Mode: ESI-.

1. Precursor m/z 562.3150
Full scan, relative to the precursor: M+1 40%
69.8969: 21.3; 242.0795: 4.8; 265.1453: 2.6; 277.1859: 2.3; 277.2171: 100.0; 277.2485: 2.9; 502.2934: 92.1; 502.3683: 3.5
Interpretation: LPC 18:3, C26H48NO7P, [M+HCOO]-; lysophosphatidylcholine by its class-specific fragments. Retention time: 88 s. CE 21.5.
Assigned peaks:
502.2934 C25H45NO7P- (C2H4O2 lost)
277.2171 C18H29O2-
242.0795 C7H17NO6P-

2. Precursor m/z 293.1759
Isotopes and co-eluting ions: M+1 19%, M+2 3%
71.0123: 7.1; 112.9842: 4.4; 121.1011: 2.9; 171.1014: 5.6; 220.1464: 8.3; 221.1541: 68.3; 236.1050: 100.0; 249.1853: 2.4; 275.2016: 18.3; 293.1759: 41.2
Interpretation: The ion is C17H25O4-. Retention time: 89 s. CE 21.5.
Assigned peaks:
293.1759 C17H25O4- precursor
236.1050 C13H16O4-•
221.1541 C14H21O2- (C3H4O2 lost)

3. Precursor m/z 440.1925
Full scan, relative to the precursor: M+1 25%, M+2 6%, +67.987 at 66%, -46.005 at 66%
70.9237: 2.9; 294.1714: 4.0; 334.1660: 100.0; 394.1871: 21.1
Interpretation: The ion is C21H30NO9-. Retention time: 90 s. CE 21.5.
Assigned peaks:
394.1871 C20H28NO7- (CH2O2 lost)
334.1660 C18H24NO5-

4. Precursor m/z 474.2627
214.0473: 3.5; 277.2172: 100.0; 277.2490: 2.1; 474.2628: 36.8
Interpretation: LPE 18:3, C23H42NO7P, [M-H]-; lysophosphatidylethanolamine by its class-specific fragments. Retention time: 93 s. CE 21.5.
Assigned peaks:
474.2628 C23H41NO7P- precursor
277.2172 C18H29O2-

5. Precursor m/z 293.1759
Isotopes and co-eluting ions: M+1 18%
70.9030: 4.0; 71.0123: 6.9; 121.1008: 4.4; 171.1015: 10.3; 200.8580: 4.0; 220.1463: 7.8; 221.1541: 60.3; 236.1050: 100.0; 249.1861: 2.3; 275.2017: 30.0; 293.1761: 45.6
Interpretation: C17H25O4-; most likely C17H26O4 as [M-H]-. No structure assigned. Retention time: 100 s. CE 21.5.
Ranked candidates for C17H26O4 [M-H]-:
36% CC(C)(C)C1=CC(O)(CCC(=O)O)C=C(C(C)(C)C)C1=O
4% CCOC(=O)C1=CC(O)(C(C)(C)C)C(=O)C(C(C)(C)C)=C1
4% (3,5-ditert-butyl-4-hydroxyphenyl) 3-hydroxypropanoate, CC(C)(C)c1cc(OC(=O)CCO)cc(C(C)(C)C)c1O
56% something else
Assigned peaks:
293.1761 C17H25O4- precursor
236.1050 C13H16O4-•
221.1541 C14H21O2- (C3H4O2 lost)

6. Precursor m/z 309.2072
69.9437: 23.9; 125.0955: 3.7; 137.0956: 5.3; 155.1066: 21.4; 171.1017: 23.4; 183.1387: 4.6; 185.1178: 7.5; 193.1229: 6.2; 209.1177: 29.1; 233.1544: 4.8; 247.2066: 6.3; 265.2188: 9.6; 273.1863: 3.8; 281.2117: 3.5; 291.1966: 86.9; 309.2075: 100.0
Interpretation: C18H29O4-; most likely C18H30O4 as [M-H]-. No structure assigned. Class: Fatty Acyls. Retention time: 102 s. CE 21.5.
Assigned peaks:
309.2075 C18H29O4- precursor
291.1966 C18H27O3- (H2O lost)
281.2117 C17H29O3- (CO lost)
273.1863 C18H25O2- (2 H2O lost)
247.2066 C17H27O- (CH2O3 lost)
233.1544 C15H21O2- (C3H8O2 lost)
209.1177 C12H17O3-
193.1229 C12H17O2-
185.1178 C10H17O3-
183.1387 C11H19O2-
171.1017 C9H15O3-

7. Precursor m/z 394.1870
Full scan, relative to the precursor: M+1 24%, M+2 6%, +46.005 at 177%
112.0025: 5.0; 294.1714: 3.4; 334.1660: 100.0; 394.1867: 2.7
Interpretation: Best ion formula, uncertain: C20H28NO7-. Retention time: 103 s. CE 21.5.
Assigned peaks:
394.1867 C20H28NO7- precursor
334.1660 C18H24NO5- (C2H4O2 lost)

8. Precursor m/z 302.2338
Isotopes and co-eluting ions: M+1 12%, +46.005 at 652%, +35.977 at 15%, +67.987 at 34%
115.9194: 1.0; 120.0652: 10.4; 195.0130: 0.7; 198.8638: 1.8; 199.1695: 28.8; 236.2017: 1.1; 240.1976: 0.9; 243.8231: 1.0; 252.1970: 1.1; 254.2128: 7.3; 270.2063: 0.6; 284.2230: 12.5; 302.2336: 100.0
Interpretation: C16H32NO4-; most likely C16H33NO4 as [M-H]-. No structure assigned. Retention time: 103 s. CE 21.5.
Ranked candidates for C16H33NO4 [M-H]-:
39% N-[1,3-dihydroxy-2-(hydroxymethyl)propan-2-yl]dodecanamide, CCCCCCCCCCCC(=O)NC(CO)(CO)CO
4% [2-amino-3-hydroxy-2-(hydroxymethyl)propyl] dodecanoate, CCCCCCCCCCCC(=O)OCC(N)(CO)CO
57% something else
Assigned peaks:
302.2336 C16H32NO4- precursor
284.2230 C16H30NO3- (H2O lost)
254.2128 C15H28NO2- (CH4O2 lost)
199.1695 C12H23O2-

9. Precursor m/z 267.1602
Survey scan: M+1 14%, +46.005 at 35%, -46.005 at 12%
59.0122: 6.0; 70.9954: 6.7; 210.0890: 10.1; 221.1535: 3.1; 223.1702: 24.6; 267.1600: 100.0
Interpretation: The ion is C15H23O4-. Retention time: 105 s. CE 21.5.
Assigned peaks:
267.1600 C15H23O4- precursor
223.1702 C14H23O2- (CO2 lost)
210.0890 C11H14O4-•

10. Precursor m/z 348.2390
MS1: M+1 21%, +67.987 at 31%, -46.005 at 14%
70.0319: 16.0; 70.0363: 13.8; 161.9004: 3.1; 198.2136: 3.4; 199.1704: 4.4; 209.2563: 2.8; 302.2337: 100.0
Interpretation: The ion is C17H34NO6-. Retention time: 110 s. CE 21.5.
Assigned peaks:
302.2337 C16H32NO4- (CH2O2 lost)
199.1704 C12H23O2-

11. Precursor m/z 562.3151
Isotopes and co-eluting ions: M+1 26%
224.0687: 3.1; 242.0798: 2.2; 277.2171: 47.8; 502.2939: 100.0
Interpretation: [M+HCOO]- of LPC 18:3, C26H48NO7P (rule-based lipid annotation). Double-bond position and branching are not determined. Retention time: 111 s. CE 21.5.
Assigned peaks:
502.2939 C25H45NO7P- (C2H4O2 lost)
277.2171 C18H29O2-

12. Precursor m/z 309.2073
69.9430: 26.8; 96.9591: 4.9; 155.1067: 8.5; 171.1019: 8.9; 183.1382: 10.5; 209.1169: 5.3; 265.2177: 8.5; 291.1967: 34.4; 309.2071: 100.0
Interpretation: C18H29O4-; most likely C18H30O4 as [M-H]-. No structure assigned. Retention time: 113 s. CE 21.5.
Assigned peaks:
309.2071 C18H29O4- precursor
291.1967 C18H27O3- (H2O lost)
265.2177 C17H29O2- (CO2 lost)
183.1382 C11H19O2-
171.1019 C9H15O3-

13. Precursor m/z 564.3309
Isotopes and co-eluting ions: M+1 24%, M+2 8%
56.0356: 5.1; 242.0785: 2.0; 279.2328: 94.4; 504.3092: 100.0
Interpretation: lysophosphatidylcholine; LPC 18:2; C26H50NO7P; [M+HCOO]-. Double-bond position and branching are not determined. Retention time: 116 s. CE 21.5.
Assigned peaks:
504.3092 C25H47NO7P- (C2H4O2 lost)
279.2328 C18H31O2-

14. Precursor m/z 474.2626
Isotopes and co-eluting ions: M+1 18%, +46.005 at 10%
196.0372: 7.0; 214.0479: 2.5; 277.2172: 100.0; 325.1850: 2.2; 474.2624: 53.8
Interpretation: [M-H]- of LPE 18:3, C23H42NO7P (rule-based lipid annotation). Retention time: 116 s. CE 21.5.
Assigned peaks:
474.2624 C23H41NO7P- precursor
277.2172 C18H29O2-
196.0372 C5H11NO5P-

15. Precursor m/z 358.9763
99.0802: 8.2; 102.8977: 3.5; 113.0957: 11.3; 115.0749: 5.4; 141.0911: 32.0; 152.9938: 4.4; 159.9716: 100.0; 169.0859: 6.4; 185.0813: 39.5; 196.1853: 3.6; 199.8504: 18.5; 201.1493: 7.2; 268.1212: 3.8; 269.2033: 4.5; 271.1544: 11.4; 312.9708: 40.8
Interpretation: The ion is C14H10Cl3N2O3-. Class: Benzene and substituted derivatives. Retention time: 116 s. CE 21.5.
Assigned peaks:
312.9708 C13H8Cl3N2O- (CH2O2 lost)
159.9716 C6H4Cl2N-

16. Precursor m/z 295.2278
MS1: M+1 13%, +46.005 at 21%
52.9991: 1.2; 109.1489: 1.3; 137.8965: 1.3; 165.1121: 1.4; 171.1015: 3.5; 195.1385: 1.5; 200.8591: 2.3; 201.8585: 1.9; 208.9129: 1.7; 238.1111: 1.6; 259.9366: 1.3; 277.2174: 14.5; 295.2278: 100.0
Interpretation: The ion is C18H31O3-. Class: Fatty Acyls. Retention time: 119 s. CE 21.5.
Assigned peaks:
295.2278 C18H31O3- precursor
277.2174 C18H29O2- (H2O lost)
195.1385 C12H19O2-

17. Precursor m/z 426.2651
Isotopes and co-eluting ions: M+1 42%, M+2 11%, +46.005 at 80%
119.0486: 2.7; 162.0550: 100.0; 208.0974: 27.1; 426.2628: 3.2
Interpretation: C26H36NO4-; most likely C26H37NO4 as [M-H]-. No structure assigned. Retention time: 126 s. CE 21.5.
Assigned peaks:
426.2628 C26H36NO4- precursor
208.0974 C11H14NO3-
162.0550 C9H8NO2-

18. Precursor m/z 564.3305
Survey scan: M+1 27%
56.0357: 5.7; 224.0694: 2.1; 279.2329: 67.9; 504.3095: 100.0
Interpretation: Lipid: LPC 18:2 (C26H50NO7P, [M+HCOO]-). Retention time: 126 s. CE 21.5.
Assigned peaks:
504.3095 C25H47NO7P- (C2H4O2 lost)
279.2329 C18H31O2-

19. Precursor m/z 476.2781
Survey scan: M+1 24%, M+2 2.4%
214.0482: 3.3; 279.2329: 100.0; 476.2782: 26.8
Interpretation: C23H43NO7P-; most likely C23H44NO7P as [M-H]-. No structure assigned. Class: Glycerophospholipids. Retention time: 127 s. CE 21.5.
Assigned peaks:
476.2782 C23H43NO7P- precursor
279.2329 C18H31O2-

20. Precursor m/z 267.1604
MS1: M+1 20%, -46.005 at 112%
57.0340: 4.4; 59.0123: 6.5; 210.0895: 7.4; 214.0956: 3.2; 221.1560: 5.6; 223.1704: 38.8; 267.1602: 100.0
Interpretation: The ion is C15H23O4-. Retention time: 127 s. CE 21.5.
Assigned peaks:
267.1602 C15H23O4- precursor
223.1704 C14H23O2- (CO2 lost)
210.0895 C11H14O4-•
57.0340 C3H5O-

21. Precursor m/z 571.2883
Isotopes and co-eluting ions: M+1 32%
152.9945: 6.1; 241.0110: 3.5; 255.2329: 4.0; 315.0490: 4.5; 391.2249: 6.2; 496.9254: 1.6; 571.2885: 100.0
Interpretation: LPI 16:0, C25H49O12P, [M-H]-; lysophosphatidylinositol by its class-specific fragments. Retention time: 135 s. CE 21.5.
Assigned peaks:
571.2885 C25H48O12P- precursor
391.2249 C19H36O6P-
315.0490 C9H16O10P-
255.2329 C16H31O2-
241.0110 C6H10O8P-

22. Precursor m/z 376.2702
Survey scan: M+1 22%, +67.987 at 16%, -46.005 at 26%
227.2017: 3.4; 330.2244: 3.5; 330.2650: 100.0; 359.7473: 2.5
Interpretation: The ion is C19H38NO6-. Retention time: 139 s. CE 21.5.
Assigned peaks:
330.2650 C18H36NO4- (CH2O2 lost)

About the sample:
Organism: Solanum lycopersicum
MS platform: Thermo Q Exactive Plus Orbitrap
Sample metadata: strain: Moneymaker; material: roots; method: C30 reversed phase, negative mode; extract: isopropanol/chloroform/methanol lipid extraction; treatment: hypoxia (48 h waterlogging); chromatography: Reversed phase; Thermo Accucore C30 (150 x 2.1mm,2.6um)
Dataset: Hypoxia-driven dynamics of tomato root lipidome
